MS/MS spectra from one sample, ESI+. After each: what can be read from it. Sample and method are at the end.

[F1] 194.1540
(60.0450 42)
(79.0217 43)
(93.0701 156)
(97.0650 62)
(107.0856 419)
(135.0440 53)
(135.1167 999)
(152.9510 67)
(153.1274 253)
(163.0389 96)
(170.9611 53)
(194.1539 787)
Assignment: Composition C12H20NO+; not identified further. RT 100 s.
Peaks: 60.0450 C2H6NO+ loss of C10H14; 93.0701 C7H9+ loss of C5H11NO; 97.0650 C6H9O+ loss of C6H11N; 107.0856 C8H11+ loss of C4H9NO; 135.1167 C10H15+ loss of C2H5NO; 153.1274 C10H17O+ loss of C2H3N; 194.1539 C12H20NO+ precursor

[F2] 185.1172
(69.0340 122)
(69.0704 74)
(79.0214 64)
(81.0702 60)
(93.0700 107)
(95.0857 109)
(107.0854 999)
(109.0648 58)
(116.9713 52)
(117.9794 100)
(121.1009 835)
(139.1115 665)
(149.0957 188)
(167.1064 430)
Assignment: Composition C10H17O3+; not identified further. RT 112 s.
Peaks: 69.0340 C4H5O+ loss of C6H12O2; 69.0704 C5H9+ loss of C5H8O3; 81.0702 C6H9+ loss of C4H8O3; 93.0700 C7H9+ loss of C3H8O3; 95.0857 C7H11+ loss of C3H6O3; 107.0854 C8H11+ loss of C2H6O3; 109.0648 C7H9O+ loss of C3H8O2; 121.1009 C9H13+ loss of CH2O2 + H2O; 139.1115 C9H15O+ loss of CH2O2; 149.0957 C10H13O+ loss of 2 H2O; 167.1064 C10H15O2+ loss of H2O

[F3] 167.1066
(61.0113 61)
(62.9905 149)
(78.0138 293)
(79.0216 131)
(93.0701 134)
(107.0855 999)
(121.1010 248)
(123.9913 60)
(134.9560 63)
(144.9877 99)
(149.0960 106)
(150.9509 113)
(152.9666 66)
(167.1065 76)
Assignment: Composition C10H15O2+; not identified further. Possibly formed in the source. RT 113 s.
Peaks: 93.0701 C7H9+ loss of C3H6O2; 107.0855 C8H11+ loss of C2H4O2; 121.1010 C9H13+ loss of CH2O2; 149.0960 C10H13O+ loss of H2O; 167.1065 C10H15O2+ precursor

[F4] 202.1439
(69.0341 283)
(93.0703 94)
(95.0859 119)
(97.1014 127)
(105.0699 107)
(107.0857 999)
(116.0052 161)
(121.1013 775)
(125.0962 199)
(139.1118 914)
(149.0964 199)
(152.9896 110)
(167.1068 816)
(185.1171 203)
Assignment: Likely formula C10H16O3 ([M+NH4]+, ion C10H20NO3+). Class: Lactones. RT 114 s.
Structure candidates for C10H16O3 [M+NH4]+, most likely first: CC(=O)CCCCC1CCC(=O)O1 (in silico), p=0.17; CC(=O)CCC1CC(=O)OC1(C)C, p=0.03; 6,6-dimethyl-5-(2-oxopropyl)oxan-2-one, CC(=O)CC1CCC(=O)OC1(C)C, p=0.03; something else, p=0.77
Peaks: 69.0341 C4H5O+ loss of C6H15NO2; 93.0703 C7H9+ loss of C3H11NO3; 95.0859 C7H11+ loss of C3H9NO3; 97.1014 C7H13+ loss of C3H7NO3; 105.0699 C8H9+ loss of C2H11NO3; 107.0857 C8H11+ loss of C2H9NO3; 121.1013 C9H13+ loss of CH7NO3; 125.0962 C8H13O+ loss of C2H7NO2; 139.1118 C9H15O+ loss of CH5NO2; 149.0964 C10H13O+ loss of 2 H2O + NH3; 167.1068 C10H15O2+ loss of H2O + NH3; 185.1171 C10H17O3+ loss of NH3

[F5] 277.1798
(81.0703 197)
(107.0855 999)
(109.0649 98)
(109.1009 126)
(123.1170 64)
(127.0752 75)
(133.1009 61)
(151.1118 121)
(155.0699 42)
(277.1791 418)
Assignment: Composition C17H25O3+; not identified further. Class: Prenol lipids. RT 186 s.
Peaks: 81.0703 C6H9+ loss of C11H16O3; 107.0855 C8H11+ loss of C9H14O3; 109.0649 C7H9O+ loss of C10H16O2; 109.1009 C8H13+ loss of C9H12O3; 123.1170 C9H15+ loss of C8H10O3; 127.0752 C7H11O2+ loss of C10H14O; 133.1009 C10H13+ loss of C7H12O3; 151.1118 C10H15O+ loss of C7H10O2; 155.0699 C8H11O3+ loss of C9H14; 277.1791 C17H25O3+ precursor

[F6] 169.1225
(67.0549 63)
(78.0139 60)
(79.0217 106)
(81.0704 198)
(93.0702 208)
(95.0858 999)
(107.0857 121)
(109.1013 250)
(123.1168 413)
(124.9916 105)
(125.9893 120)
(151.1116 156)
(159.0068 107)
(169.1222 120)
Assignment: Likely formula C10H16O2 ([M+H]+, ion C10H17O2+). RT 190 s.
Structure candidates for C10H16O2 [M+H]+, most likely first: 3,6-dimethyl-octahydro-1-benzofuran-2-one, CC1CCC2C(C1)OC(=O)C2C, p=0.24; Iridomyrmecin, CC1CCC2C(C)C(=O)OCC12, p=0.13; 2-[(1R)-4-methylcyclohex-3-en-1-yl]propanoic acid, CC1=CCC(C(C)C(=O)O)CC1, p=0.03; CC(C)=CCC1CC(C)C(=O)O1 (in silico), p=0.03; something else, p=0.57
Peaks: 67.0549 C5H7+ loss of C5H10O2; 81.0704 C6H9+ loss of C4H8O2; 93.0702 C7H9+ loss of C3H8O2; 95.0858 C7H11+ loss of C3H6O2; 107.0857 C8H11+ loss of C2H6O2; 109.1013 C8H13+ loss of C2H4O2; 123.1168 C9H15+ loss of CH2O2; 151.1116 C10H15O+ loss of H2O; 169.1222 C10H17O2+ precursor

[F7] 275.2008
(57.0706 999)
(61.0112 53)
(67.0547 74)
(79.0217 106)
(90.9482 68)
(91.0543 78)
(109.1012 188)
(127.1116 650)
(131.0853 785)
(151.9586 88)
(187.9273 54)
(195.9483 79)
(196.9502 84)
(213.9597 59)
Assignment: Composition C18H27O2+; not identified further. RT 195 s.
Peaks: 57.0706 C4H9+; 67.0547 C5H7+; 91.0543 C7H7+ loss of C11H20O2; 109.1012 C8H13+ loss of C10H14O2; 127.1116 C8H15O+ loss of C10H12O; 131.0853 C10H11+ loss of C8H16O2

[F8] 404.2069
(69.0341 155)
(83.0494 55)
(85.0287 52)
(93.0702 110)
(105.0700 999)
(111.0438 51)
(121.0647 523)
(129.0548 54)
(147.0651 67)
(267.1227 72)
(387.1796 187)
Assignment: Likely formula C22H26O6 ([M+NH4]+, ion C22H30NO6+). RT 203 s.
Structure candidates for C22H26O6 [M+NH4]+, most likely first: Cc1ccc(C2OC3COC(c4ccc(C)cc4)OC3C(C(O)CO)O2)cc1, p=0.47; Cc1ccc(C2OCC(C(O)C(O)C3COC(c4ccc(C)cc4)O3)O2)cc1, p=0.09; Cc1ccccc1C1OC2COC(c3ccccc3C)OC2C(C(O)CO)O1, p=0.04; Cc1ccc(C2OCC(C3OC(c4ccc(C)cc4)OC3C(O)CO)O2)cc1, p=0.03; something else, p=0.37
Peaks: 69.0341 C4H5O+; 83.0494 C5H7O+; 85.0287 C4H5O2+; 93.0702 C7H9+; 105.0700 C8H9+; 111.0438 C6H7O2+; 121.0647 C8H9O+; 129.0548 C6H9O3+; 147.0651 C6H11O4+; 267.1227 C14H19O5+ loss of C8H11NO; 387.1796 C22H27O6+ loss of NH3

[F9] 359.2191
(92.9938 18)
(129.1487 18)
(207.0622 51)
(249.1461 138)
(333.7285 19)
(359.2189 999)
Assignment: Composition C20H32NaO4+; not identified further. RT 212 s.
Peaks: 92.9938 C3H2NaO2+; 207.0622 C9H12NaO4+ loss of C11H20; 249.1461 C13H22NaO3+ loss of C7H10O; 359.2189 C20H32NaO4+ precursor

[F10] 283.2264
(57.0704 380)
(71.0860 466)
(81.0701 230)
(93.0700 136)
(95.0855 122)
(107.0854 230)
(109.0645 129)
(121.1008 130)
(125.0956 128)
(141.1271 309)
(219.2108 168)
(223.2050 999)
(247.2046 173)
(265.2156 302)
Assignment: Composition C17H31O3+; not identified further. RT 236 s.
Peaks: 57.0704 C4H9+; 71.0860 C5H11+; 81.0701 C6H9+; 93.0700 C7H9+ loss of C10H22O3; 95.0855 C7H11+ loss of C10H20O3; 107.0854 C8H11+ loss of C9H20O3; 109.0645 C7H9O+ loss of C10H22O2; 121.1008 C9H13+ loss of C8H18O3; 125.0956 C8H13O+ loss of C9H18O2; 141.1271 C9H17O+ loss of C8H14O2; 219.2108 C16H27+ loss of CH2O2 + H2O; 223.2050 C15H27O+ loss of C2H4O2; 247.2046 C17H27O+ loss of 2 H2O; 265.2156 C17H29O2+ loss of H2O

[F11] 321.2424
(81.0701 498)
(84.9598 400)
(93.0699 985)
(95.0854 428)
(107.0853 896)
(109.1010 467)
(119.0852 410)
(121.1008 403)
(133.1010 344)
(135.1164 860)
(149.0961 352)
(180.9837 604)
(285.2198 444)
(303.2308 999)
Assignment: Composition C20H33O3+; not identified further. RT 238 s.
Peaks: 81.0701 C6H9+; 93.0699 C7H9+; 95.0854 C7H11+; 107.0853 C8H11+; 109.1010 C8H13+; 119.0852 C9H11+; 121.1008 C9H13+; 133.1010 C10H13+ loss of C10H20O3; 135.1164 C10H15+ loss of C10H18O3; 149.0961 C10H13O+ loss of C10H20O2; 285.2198 C20H29O+ loss of 2 H2O; 303.2308 C20H31O2+ loss of H2O

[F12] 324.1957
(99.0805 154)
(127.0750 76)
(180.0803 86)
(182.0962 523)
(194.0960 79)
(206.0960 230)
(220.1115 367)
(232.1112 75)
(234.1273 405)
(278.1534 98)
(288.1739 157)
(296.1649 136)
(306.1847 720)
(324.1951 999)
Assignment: Likely formula C21H25NO2 ([M+H]+, ion C21H26NO2+). RT 267 s.
Peaks: 99.0805 C6H11O+; 127.0750 C7H11O2+ loss of C14H15N; 180.0803 C13H10N+ loss of C8H16O2; 182.0962 C13H12N+ loss of C8H14O2; 194.0960 C14H12N+ loss of C7H14O2; 206.0960 C15H12N+ loss of C6H14O2; 220.1115 C16H14N+ loss of C5H12O2; 234.1273 C17H16N+ loss of C4H10O2; 278.1534 C19H20NO+ loss of C2H6O; 288.1739 C21H22N+ loss of 2 H2O; 296.1649 C19H22NO2+ loss of C2H4; 306.1847 C21H24NO+ loss of H2O; 324.1951 C21H26NO2+ precursor

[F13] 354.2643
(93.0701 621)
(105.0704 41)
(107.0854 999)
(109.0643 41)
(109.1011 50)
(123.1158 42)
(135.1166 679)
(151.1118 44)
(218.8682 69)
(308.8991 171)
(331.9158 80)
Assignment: Composition C20H36NO4+; not identified further. RT 292 s.
Peaks: 93.0701 C7H9+; 105.0704 C8H9+; 107.0854 C8H11+; 109.0643 C7H9O+; 109.1011 C8H13+; 123.1158 C9H15+; 135.1166 C10H15+; 151.1118 C10H15O+

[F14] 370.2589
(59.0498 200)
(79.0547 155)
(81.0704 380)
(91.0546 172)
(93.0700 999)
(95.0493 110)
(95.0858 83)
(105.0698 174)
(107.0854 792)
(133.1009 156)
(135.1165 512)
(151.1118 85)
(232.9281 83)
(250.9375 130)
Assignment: Likely formula C20H32O5 ([M+NH4]+, ion C20H36NO5+). Class: Prenol lipids. RT 292 s.
Peaks: 59.0498 C3H7O+; 79.0547 C6H7+; 81.0704 C6H9+; 91.0546 C7H7+; 93.0700 C7H9+; 95.0493 C6H7O+; 95.0858 C7H11+; 105.0698 C8H9+; 107.0854 C8H11+; 133.1009 C10H13+; 135.1165 C10H15+; 151.1118 C10H15O+

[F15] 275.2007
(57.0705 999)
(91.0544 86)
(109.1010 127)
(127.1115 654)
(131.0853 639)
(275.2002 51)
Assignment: Composition C18H27O2+; not identified further. RT 298 s.
Peaks: 57.0705 C4H9+; 91.0544 C7H7+ loss of C11H20O2; 109.1010 C8H13+ loss of C10H14O2; 127.1115 C8H15O+ loss of C10H12O; 131.0853 C10H11+ loss of C8H16O2; 275.2002 C18H27O2+ precursor

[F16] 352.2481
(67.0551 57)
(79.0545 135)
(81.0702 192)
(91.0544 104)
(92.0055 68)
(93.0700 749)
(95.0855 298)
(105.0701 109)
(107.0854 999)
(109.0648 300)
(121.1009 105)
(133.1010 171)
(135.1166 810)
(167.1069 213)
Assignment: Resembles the [M+NH4]+ spectrum of 14-hydroxy-14-(hydroxymethyl)-5,9-dimethyltetracyclo[11.2.1.0,.0,]hexadecane-5-carboxylic acid (CC1(C(=O)O)CCCC2(C)C3CCC4CC3(CCC12)CC4(O)CO, m/z 354.2639); the precursor differs by -H2. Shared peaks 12, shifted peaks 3. Formula C20H30O4, [M+NH4]+. The link is tentative. RT 308 s.
Peaks: 67.0551 C5H7+; 79.0545 C6H7+; 81.0702 C6H9+; 91.0544 C7H7+; 93.0700 C7H9+; 95.0855 C7H11+; 105.0701 C8H9+; 107.0854 C8H11+; 109.0648 C7H9O+; 121.1009 C9H13+; 133.1010 C10H13+; 135.1166 C10H15+

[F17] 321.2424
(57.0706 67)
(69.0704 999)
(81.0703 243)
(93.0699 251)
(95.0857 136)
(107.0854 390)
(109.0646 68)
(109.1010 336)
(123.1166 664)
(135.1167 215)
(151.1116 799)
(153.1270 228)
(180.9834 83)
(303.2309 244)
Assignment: Composition C20H33O3+; not identified further. RT 319 s.
Peaks: 57.0706 C4H9+; 69.0704 C5H9+; 81.0703 C6H9+; 93.0699 C7H9+; 95.0857 C7H11+; 107.0854 C8H11+; 109.0646 C7H9O+; 109.1010 C8H13+; 123.1166 C9H15+ loss of C11H18O3; 135.1167 C10H15+ loss of C10H18O3; 151.1116 C10H15O+ loss of C10H18O2; 153.1270 C10H17O+ loss of C10H16O2; 303.2309 C20H31O2+ loss of H2O

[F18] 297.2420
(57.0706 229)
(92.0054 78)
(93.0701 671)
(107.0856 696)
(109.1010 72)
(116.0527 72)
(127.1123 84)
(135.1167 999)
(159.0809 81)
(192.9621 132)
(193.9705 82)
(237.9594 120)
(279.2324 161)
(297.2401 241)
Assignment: Ion formula probably C18H33O3+. RT 324 s.
Peaks: 57.0706 C4H9+; 93.0701 C7H9+; 107.0856 C8H11+ loss of C10H22O3; 109.1010 C8H13+ loss of C10H20O3; 127.1123 C8H15O+ loss of C10H18O2; 135.1167 C10H15+ loss of C8H18O3; 279.2324 C18H31O2+ loss of H2O; 297.2401 C18H33O3+ precursor

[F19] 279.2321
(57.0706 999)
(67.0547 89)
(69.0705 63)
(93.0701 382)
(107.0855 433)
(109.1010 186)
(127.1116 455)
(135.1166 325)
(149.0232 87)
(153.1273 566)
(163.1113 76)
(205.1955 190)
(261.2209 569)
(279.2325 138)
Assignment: Composition C18H31O2+; not identified further. RT 330 s.
Peaks: 57.0706 C4H9+; 67.0547 C5H7+; 69.0705 C5H9+; 93.0701 C7H9+ loss of C11H22O2; 107.0855 C8H11+ loss of C10H20O2; 109.1010 C8H13+ loss of C10H18O2; 127.1116 C8H15O+ loss of C10H16O; 135.1166 C10H15+ loss of C8H16O2; 153.1273 C10H17O+ loss of C8H14O; 163.1113 C11H15O+ loss of C7H16O; 205.1955 C15H25+ loss of C3H6O2; 261.2209 C18H29O+ loss of H2O; 279.2325 C18H31O2+ precursor

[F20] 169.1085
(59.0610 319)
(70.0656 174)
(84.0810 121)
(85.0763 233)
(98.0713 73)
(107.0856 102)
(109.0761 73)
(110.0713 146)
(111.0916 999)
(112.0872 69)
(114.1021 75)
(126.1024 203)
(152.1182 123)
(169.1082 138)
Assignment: Composition C7H13N4O+; not identified further. RT 382 s.
Peaks: 59.0610 C2H7N2+ loss of C5H6N2O; 70.0656 C4H8N+ loss of C3H5N3O; 84.0810 C5H10N+ loss of C2H3N3O; 85.0763 C4H9N2+ loss of C3H4N2O; 98.0713 C4H8N3+ loss of C3H5NO; 109.0761 C6H9N2+ loss of CH4N2O; 110.0713 C5H8N3+ loss of C2H5NO; 111.0916 C6H11N2+ loss of CH2N2O; 112.0872 C5H10N3+ loss of C2H3NO; 114.1021 C5H12N3+ loss of C2HNO; 126.1024 C6H12N3+ loss of HNCO; 169.1082 C7H13N4O+ precursor

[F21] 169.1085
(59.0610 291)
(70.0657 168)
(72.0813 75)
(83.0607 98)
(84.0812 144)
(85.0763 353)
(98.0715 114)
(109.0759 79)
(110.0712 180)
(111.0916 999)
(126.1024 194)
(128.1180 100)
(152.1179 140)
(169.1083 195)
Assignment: Composition C7H13N4O+; not identified further. RT 403 s.
Peaks: 59.0610 C2H7N2+ loss of C5H6N2O; 70.0657 C4H8N+ loss of C3H5N3O; 72.0813 C4H10N+ loss of C3H3N3O; 83.0607 C4H7N2+ loss of C3H6N2O; 84.0812 C5H10N+ loss of C2H3N3O; 85.0763 C4H9N2+ loss of C3H4N2O; 98.0715 C4H8N3+ loss of C3H5NO; 109.0759 C6H9N2+ loss of CH4N2O; 110.0712 C5H8N3+ loss of C2H5NO; 111.0916 C6H11N2+ loss of CH2N2O; 126.1024 C6H12N3+ loss of HNCO; 169.1083 C7H13N4O+ precursor

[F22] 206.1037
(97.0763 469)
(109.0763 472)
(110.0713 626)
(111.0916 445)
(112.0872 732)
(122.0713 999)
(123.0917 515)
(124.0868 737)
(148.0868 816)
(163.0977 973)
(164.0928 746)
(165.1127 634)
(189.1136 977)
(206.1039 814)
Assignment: Composition C9H12N5O+; not identified further. Another ion of the same compound would help confirm this. RT 410 s.
Peaks: 97.0763 C5H9N2+ loss of C4H3N3O; 109.0763 C6H9N2+ loss of C3H3N3O; 110.0713 C5H8N3+ loss of C4H4N2O; 111.0916 C6H11N2+ loss of C3HN3O; 112.0872 C5H10N3+ loss of C4H2N2O; 122.0713 C6H8N3+ loss of C3H4N2O; 123.0917 C7H11N2+ loss of C2HN3O; 124.0868 C6H10N3+ loss of C3H2N2O; 148.0868 C8H10N3+ loss of CH2N2O; 163.0977 C8H11N4+ loss of HNCO; 164.0928 C7H10N5+ loss of C2H2O; 206.1039 C9H12N5O+ precursor

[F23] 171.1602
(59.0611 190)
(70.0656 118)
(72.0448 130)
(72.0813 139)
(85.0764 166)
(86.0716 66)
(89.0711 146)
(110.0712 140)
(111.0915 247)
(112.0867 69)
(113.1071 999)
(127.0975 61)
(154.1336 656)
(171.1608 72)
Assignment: Likely formula C8H18N4 ([M+H]+, ion C8H19N4+). RT 417 s.
Peaks: 59.0611 C2H7N2+ loss of C6H12N2; 70.0656 C4H8N+ loss of C4H11N3; 72.0813 C4H10N+ loss of C4H9N3; 85.0764 C4H9N2+ loss of C4H10N2; 86.0716 C3H8N3+ loss of C5H11N; 111.0915 C6H11N2+ loss of C2H8N2; 112.0867 C5H10N3+ loss of C3H9N; 113.1071 C6H13N2+ loss of C2H6N2; 127.0975 C5H11N4+ loss of C3H8; 154.1336 C8H16N3+ loss of NH3; 171.1608 C8H19N4+ precursor

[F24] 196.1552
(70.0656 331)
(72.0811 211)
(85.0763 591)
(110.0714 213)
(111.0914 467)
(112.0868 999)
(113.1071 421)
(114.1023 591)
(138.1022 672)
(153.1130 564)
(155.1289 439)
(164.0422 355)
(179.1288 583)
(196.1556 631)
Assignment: Composition C9H18N5+; not identified further. RT 429 s.
Peaks: 70.0656 C4H8N+ loss of C5H10N4; 72.0811 C4H10N+ loss of C5H8N4; 85.0763 C4H9N2+ loss of C5H9N3; 110.0714 C5H8N3+ loss of C4H10N2; 111.0914 C6H11N2+ loss of C3H7N3; 112.0868 C5H10N3+ loss of C4H8N2; 113.1071 C6H13N2+ loss of C3H5N3; 114.1023 C5H12N3+ loss of C4H6N2; 138.1022 C7H12N3+ loss of C2H6N2; 153.1130 C7H13N4+ loss of C2H5N; 155.1289 C7H15N4+ loss of C2H3N; 179.1288 C9H15N4+ loss of NH3; 196.1556 C9H18N5+ precursor

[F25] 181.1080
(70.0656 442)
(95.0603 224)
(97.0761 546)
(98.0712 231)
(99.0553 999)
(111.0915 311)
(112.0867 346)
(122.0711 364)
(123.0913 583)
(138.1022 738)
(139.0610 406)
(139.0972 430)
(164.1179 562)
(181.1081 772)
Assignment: Ion formula probably C8H13N4O+. RT 439 s.
Peaks: 70.0656 C4H8N+ loss of C4H5N3O; 95.0603 C5H7N2+ loss of C3H6N2O; 97.0761 C5H9N2+ loss of C3H4N2O; 98.0712 C4H8N3+ loss of C4H5NO; 99.0553 C4H7N2O+ loss of C4H6N2; 111.0915 C6H11N2+ loss of C2H2N2O; 112.0867 C5H10N3+ loss of C3H3NO; 122.0711 C6H8N3+ loss of C2H5NO; 123.0913 C7H11N2+ loss of CH2N2O; 138.1022 C7H12N3+ loss of HNCO; 139.0610 C5H7N4O+ loss of C3H6; 139.0972 C6H11N4+ loss of C2H2O; 181.1081 C8H13N4O+ precursor

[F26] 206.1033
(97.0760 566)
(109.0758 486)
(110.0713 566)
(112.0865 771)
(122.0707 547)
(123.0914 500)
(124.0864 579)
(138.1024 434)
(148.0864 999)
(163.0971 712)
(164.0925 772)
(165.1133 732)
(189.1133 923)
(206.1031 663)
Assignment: Composition C9H12N5O+; not identified further. Another ion of the same compound would help confirm this. RT 442 s.
Peaks: 97.0760 C5H9N2+ loss of C4H3N3O; 109.0758 C6H9N2+ loss of C3H3N3O; 110.0713 C5H8N3+ loss of C4H4N2O; 112.0865 C5H10N3+ loss of C4H2N2O; 122.0707 C6H8N3+ loss of C3H4N2O; 123.0914 C7H11N2+ loss of C2HN3O; 124.0864 C6H10N3+ loss of C3H2N2O; 138.1024 C7H12N3+ loss of C2N2O; 148.0864 C8H10N3+ loss of CH2N2O; 163.0971 C8H11N4+ loss of HNCO; 164.0925 C7H10N5+ loss of C2H2O; 206.1031 C9H12N5O+ precursor

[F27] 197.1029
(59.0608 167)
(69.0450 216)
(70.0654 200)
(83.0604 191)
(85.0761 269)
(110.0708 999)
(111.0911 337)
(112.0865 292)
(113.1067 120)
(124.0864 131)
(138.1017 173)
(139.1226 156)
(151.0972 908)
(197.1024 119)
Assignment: Composition C8H13N4O2+; not identified further. RT 442 s.
Peaks: 59.0608 C2H7N2+ loss of C6H6N2O2; 69.0450 C3H5N2+ loss of C5H8N2O2; 70.0654 C4H8N+ loss of C4H5N3O2; 83.0604 C4H7N2+ loss of C4H6N2O2; 85.0761 C4H9N2+ loss of C4H4N2O2; 110.0708 C5H8N3+ loss of C3H5NO2; 111.0911 C6H11N2+ loss of C2H2N2O2; 112.0865 C5H10N3+ loss of C3H3NO2; 113.1067 C6H13N2+ loss of C2N2O2; 124.0864 C6H10N3+ loss of C2H3NO2; 138.1017 C7H12N3+ loss of CHNO2; 151.0972 C7H11N4+ loss of CH2O2; 197.1024 C8H13N4O2+ precursor

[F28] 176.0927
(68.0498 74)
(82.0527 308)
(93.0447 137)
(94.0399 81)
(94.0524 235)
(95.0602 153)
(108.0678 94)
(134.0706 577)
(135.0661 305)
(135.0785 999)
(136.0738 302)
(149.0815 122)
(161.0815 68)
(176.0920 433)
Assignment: Composition C8H10N5+; not identified further. RT 443 s.
Peaks: 68.0498 C4H6N+ loss of C4H4N4; 93.0447 C5H5N2+ loss of C3H5N3; 94.0399 C4H4N3+ loss of C4H6N2; 95.0602 C5H7N2+ loss of C3H3N3; 134.0706 C7H8N3+ loss of CH2N2; 135.0661 C6H7N4+ loss of C2H3N; 149.0815 C7H9N4+ loss of HCN; 176.0920 C8H10N5+ precursor

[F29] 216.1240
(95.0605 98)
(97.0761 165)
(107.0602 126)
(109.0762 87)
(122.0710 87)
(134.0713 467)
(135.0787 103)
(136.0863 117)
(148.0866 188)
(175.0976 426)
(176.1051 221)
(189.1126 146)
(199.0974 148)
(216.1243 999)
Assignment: Composition C11H14N5+; not identified further. RT 453 s.
Peaks: 95.0605 C5H7N2+ loss of C6H7N3; 97.0761 C5H9N2+ loss of C6H5N3; 107.0602 C6H7N2+ loss of C5H7N3; 109.0762 C6H9N2+ loss of C5H5N3; 122.0710 C6H8N3+ loss of C5H6N2; 134.0713 C7H8N3+ loss of C4H6N2; 136.0863 C7H10N3+ loss of C4H4N2; 148.0866 C8H10N3+ loss of C3H4N2; 175.0976 C9H11N4+ loss of C2H3N; 189.1126 C10H13N4+ loss of HCN; 199.0974 C11H11N4+ loss of NH3; 216.1243 C11H14N5+ precursor

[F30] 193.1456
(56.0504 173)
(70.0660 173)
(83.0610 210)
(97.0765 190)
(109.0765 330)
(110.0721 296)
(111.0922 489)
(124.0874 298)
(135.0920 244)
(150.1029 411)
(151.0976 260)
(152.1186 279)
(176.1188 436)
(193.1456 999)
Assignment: Ion formula probably C10H17N4+. RT 455 s.
Peaks: 56.0504 C3H6N+ loss of C7H11N3; 70.0660 C4H8N+ loss of C6H9N3; 83.0610 C4H7N2+ loss of C6H10N2; 97.0765 C5H9N2+ loss of C5H8N2; 109.0765 C6H9N2+ loss of C4H8N2; 110.0721 C5H8N3+ loss of C5H9N; 111.0922 C6H11N2+ loss of C4H6N2; 124.0874 C6H10N3+ loss of C4H7N; 135.0920 C8H11N2+ loss of C2H6N2; 150.1029 C8H12N3+ loss of C2H5N; 151.0976 C7H11N4+ loss of C3H6; 152.1186 C8H14N3+ loss of C2H3N; 176.1188 C10H14N3+ loss of NH3; 193.1456 C10H17N4+ precursor

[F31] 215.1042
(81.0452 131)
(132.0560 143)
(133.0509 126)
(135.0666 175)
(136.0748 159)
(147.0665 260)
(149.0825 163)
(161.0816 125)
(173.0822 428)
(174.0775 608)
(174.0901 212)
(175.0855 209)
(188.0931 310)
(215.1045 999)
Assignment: Composition C10H11N6+; not identified further. RT 464 s.
Peaks: 81.0452 C4H5N2+ loss of C6H6N4; 132.0560 C7H6N3+ loss of C3H5N3; 133.0509 C6H5N4+ loss of C4H6N2; 135.0666 C6H7N4+ loss of C4H4N2; 147.0665 C7H7N4+ loss of C3H4N2; 149.0825 C7H9N4+ loss of C3H2N2; 161.0816 C8H9N4+ loss of C2H2N2; 173.0822 C9H9N4+ loss of CH2N2; 174.0775 C8H8N5+ loss of C2H3N; 188.0931 C9H10N5+ loss of HCN; 215.1045 C10H11N6+ precursor

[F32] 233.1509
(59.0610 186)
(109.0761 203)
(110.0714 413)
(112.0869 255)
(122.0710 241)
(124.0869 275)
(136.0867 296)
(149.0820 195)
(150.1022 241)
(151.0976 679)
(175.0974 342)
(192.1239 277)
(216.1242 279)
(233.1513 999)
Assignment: Composition C11H17N6+; not identified further. Another ion of the same compound would help confirm this. RT 466 s.
Peaks: 59.0610 C2H7N2+ loss of C9H10N4; 109.0761 C6H9N2+ loss of C5H8N4; 110.0714 C5H8N3+ loss of C6H9N3; 112.0869 C5H10N3+ loss of C6H7N3; 122.0710 C6H8N3+ loss of C5H9N3; 124.0869 C6H10N3+ loss of C5H7N3; 136.0867 C7H10N3+ loss of C4H7N3; 149.0820 C7H9N4+ loss of C4H8N2; 150.1022 C8H12N3+ loss of C3H5N3; 151.0976 C7H11N4+ loss of C4H6N2; 175.0974 C9H11N4+ loss of C2H6N2; 192.1239 C9H14N5+ loss of C2H3N; 216.1242 C11H14N5+ loss of NH3; 233.1513 C11H17N6+ precursor

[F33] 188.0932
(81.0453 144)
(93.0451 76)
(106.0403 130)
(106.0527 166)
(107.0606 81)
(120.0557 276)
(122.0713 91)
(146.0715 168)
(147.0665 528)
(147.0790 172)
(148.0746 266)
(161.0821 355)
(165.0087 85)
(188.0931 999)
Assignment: Composition C9H10N5+; not identified further. RT 469 s.
Peaks: 81.0453 C4H5N2+ loss of C5H5N3; 93.0451 C5H5N2+ loss of C4H5N3; 106.0403 C5H4N3+ loss of C4H6N2; 107.0606 C6H7N2+ loss of C3H3N3; 120.0557 C6H6N3+ loss of C3H4N2; 122.0713 C6H8N3+ loss of C3H2N2; 146.0715 C8H8N3+ loss of CH2N2; 147.0665 C7H7N4+ loss of C2H3N; 161.0821 C8H9N4+ loss of HCN; 188.0931 C9H10N5+ precursor

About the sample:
MS platform: LTQ Orbitrap
Preparation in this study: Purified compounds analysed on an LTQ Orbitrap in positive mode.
Study design: A library of purified natural compounds of plant origin from a pharmaceutical natural products collection, run as standards for MS/MS spectral library building. No experimental comparison is designed.
Method: LTQ Orbitrap, positive mode
Material: purified plant natural compounds
Run type: standard
Title: MSMS-Chooser-[PF077-STDS-01]
